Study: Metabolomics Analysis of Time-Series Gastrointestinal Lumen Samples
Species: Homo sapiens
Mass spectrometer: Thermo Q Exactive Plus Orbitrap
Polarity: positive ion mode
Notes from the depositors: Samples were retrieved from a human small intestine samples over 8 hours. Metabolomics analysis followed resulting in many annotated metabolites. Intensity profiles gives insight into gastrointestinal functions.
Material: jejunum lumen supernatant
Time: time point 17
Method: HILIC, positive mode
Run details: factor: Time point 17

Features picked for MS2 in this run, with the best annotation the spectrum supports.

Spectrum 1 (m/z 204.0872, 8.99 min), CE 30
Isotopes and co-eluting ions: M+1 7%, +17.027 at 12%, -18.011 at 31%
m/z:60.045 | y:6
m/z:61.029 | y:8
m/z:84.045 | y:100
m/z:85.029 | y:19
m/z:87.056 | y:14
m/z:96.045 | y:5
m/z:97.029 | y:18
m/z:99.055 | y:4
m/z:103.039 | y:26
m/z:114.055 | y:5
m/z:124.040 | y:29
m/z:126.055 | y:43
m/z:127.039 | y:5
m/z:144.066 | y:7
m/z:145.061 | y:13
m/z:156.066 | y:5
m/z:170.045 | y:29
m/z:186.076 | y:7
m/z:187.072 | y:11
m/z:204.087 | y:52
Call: Composition C8H14NO5+; not identified further. Likely class: Organooxygen compounds.
Peak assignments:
- 60.045: C2H6NO+
- 61.029: C2H5O2+
- 84.045: C4H6NO+
- 85.029: C4H5O2+
- 96.045: C5H6NO+
- 97.029: C5H5O2+
- 103.039: C4H7O3+
- 114.055: C5H8NO2+ loss of C3H6O3
- 124.040: C6H6NO2+ loss of C2H8O3
- 126.055: C6H8NO2+ loss of C2H6O3
- 127.039: C6H7O3+ loss of C2H7NO2
- 144.066: C6H10NO3+ loss of C2H4O2
- 156.066: C7H10NO3+ loss of CH4O2
- 170.045: C7H8NO4+ loss of CH6O
- 186.076: C8H12NO4+ loss of H2O
- 204.087: C8H14NO5+ precursor

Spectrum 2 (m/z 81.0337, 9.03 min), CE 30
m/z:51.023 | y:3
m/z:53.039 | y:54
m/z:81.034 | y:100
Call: Composition C5H5O+; not identified further.
Peak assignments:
- 51.023: C4H3+ loss of CH2O
- 53.039: C4H5+ loss of CO
- 81.034: C5H5O+ precursor

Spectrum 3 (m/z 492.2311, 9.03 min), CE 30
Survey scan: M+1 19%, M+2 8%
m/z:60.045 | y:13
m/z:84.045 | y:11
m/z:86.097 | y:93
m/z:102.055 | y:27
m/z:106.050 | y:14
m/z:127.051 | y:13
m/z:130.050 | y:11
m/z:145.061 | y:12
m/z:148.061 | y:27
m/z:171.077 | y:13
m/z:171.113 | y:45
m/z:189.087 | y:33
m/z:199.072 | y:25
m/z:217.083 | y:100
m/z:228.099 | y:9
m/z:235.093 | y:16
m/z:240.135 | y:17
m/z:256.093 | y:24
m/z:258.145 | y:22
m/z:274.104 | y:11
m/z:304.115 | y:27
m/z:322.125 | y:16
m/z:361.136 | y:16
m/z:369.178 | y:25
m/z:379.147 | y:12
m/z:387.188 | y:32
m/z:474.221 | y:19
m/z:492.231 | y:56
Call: C19H34N5O10+; most likely C19H33N5O10 as [M+H]+. No structure assigned. Likely class: Polypeptides.
Peak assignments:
- 60.045: C2H6NO+
- 84.045: C4H6NO+
- 86.097: C5H12N+
- 102.055: C4H8NO2+
- 106.050: C3H8NO3+
- 127.051: C5H7N2O2+
- 130.050: C5H8NO3+
- 145.061: C5H9N2O3+
- 148.061: C5H10NO4+
- 171.077: C7H11N2O3+
- 171.113: C8H15N2O2+
- 189.087: C7H13N2O4+
- 199.072: C8H11N2O4+
- 217.083: C8H13N2O5+
- 228.099: C9H14N3O4+
- 235.093: C8H15N2O6+
- 240.135: C11H18N3O3+
- 256.093: C10H14N3O5+
- 258.145: C11H20N3O4+
- 274.104: C10H16N3O6+
- 304.115: C11H18N3O7+
- 322.125: C11H20N3O8+
- 361.136: C13H21N4O8+
- 369.178: C16H25N4O6+
- 379.147: C13H23N4O9+
- 387.188: C16H27N4O7+
- 474.221: C19H32N5O9+ loss of H2O
- 492.231: C19H34N5O10+ precursor

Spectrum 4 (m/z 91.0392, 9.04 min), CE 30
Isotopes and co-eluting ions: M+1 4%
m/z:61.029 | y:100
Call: Composition C3H7O3+; not identified further.
Peak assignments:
- 61.029: C2H5O2+ loss of CH2O
Candidates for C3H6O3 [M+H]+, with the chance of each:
- Dihydroxyacetone, O=C(CO)CO: 0.11
- other: 0.89

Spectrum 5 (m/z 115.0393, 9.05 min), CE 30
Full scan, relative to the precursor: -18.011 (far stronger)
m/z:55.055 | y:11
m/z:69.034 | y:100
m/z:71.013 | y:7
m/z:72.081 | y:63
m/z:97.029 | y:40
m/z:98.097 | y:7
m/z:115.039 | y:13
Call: Composition C5H7O3+; not identified further.
Peak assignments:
- 69.034: C4H5O+ loss of CH2O2
- 71.013: C3H3O2+ loss of C2H4O
- 97.029: C5H5O2+ loss of H2O
- 115.039: C5H7O3+ precursor

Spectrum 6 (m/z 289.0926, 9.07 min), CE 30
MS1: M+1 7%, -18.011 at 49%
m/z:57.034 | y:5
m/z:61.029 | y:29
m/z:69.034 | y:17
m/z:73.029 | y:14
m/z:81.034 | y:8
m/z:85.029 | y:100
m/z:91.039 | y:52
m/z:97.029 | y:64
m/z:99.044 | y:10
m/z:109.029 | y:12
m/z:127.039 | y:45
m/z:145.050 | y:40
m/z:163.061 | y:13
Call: Composition C12H17O8+; not identified further.
Peak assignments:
- 57.034: C3H5O+
- 61.029: C2H5O2+
- 69.034: C4H5O+
- 73.029: C3H5O2+
- 81.034: C5H5O+
- 85.029: C4H5O2+
- 91.039: C3H7O3+
- 97.029: C5H5O2+
- 99.044: C5H7O2+
- 109.029: C6H5O2+
- 127.039: C6H7O3+
- 145.050: C6H9O4+
- 163.061: C6H11O5+

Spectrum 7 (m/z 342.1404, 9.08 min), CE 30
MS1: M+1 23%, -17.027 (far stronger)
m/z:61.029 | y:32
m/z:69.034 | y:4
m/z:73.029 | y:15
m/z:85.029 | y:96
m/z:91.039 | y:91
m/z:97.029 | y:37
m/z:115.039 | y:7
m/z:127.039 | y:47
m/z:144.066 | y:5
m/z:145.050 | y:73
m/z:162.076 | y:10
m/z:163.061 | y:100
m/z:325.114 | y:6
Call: Composition C12H24NO10+; not identified further.
Peak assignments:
- 61.029: C2H5O2+
- 69.034: C4H5O+
- 73.029: C3H5O2+
- 85.029: C4H5O2+
- 91.039: C3H7O3+
- 97.029: C5H5O2+
- 115.039: C5H7O3+
- 127.039: C6H7O3+
- 145.050: C6H9O4+
- 162.076: C6H12NO4+
- 163.061: C6H11O5+
- 325.114: C12H21O10+ loss of NH3

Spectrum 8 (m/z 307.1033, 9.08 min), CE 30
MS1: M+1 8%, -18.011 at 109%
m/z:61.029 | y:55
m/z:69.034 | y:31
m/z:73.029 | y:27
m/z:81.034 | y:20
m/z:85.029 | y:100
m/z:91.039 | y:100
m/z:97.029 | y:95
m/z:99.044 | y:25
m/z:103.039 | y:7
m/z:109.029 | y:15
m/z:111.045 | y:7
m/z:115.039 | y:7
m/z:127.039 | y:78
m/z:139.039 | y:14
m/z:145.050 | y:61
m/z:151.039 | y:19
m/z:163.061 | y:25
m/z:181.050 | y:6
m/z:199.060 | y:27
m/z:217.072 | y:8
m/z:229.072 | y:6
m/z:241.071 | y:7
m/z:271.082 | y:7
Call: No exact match. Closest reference: Melibiose, OCC1OC(OCC2OC(O)C(O)C(O)C2O)C(O)C(O)C1O ([M+H-H2O]+ 325.1129), shifted by -18.0106 (-H2O). 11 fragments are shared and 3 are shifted. Ion formula C12H19O9+. The scaffold is a hypothesis.
Peak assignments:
- 61.029: C2H5O2+
- 69.034: C4H5O+
- 73.029: C3H5O2+
- 81.034: C5H5O+
- 85.029: C4H5O2+
- 91.039: C3H7O3+
- 97.029: C5H5O2+
- 99.044: C5H7O2+
- 103.039: C4H7O3+
- 109.029: C6H5O2+
- 115.039: C5H7O3+
- 127.039: C6H7O3+
- 145.050: C6H9O4+
- 163.061: C6H11O5+
